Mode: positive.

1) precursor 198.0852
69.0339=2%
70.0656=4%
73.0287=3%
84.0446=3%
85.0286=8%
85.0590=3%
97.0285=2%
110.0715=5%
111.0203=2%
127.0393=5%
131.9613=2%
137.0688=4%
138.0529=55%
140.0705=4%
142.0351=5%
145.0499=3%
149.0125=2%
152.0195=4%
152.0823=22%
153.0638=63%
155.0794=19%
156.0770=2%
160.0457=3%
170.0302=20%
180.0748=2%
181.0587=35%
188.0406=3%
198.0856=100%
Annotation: Tentative: Citrulline (C6H13N3O3, [M+Na]+), N=C(O)NCCCC(N)C(=O)O, or a close isomer. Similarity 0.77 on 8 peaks. Observed at 15 s.
Annotated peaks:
- 137.0688: C5H10N2NaO+
- 138.0529: C5H9NNaO2+
- 153.0638: C5H10N2NaO2+
- 155.0794: C5H12N2NaO2+
- 180.0748: C6H11N3NaO2+
- 181.0587: C6H10N2NaO3+
- 198.0856: C6H13N3NaO3+ precursor

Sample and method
Source: Homo sapiens
Instrument: Q Exactive
Study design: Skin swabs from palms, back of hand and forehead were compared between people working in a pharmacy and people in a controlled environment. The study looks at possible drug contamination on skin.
Sample metadata: material: skin swab
Study: Pharm vs Control Skin study
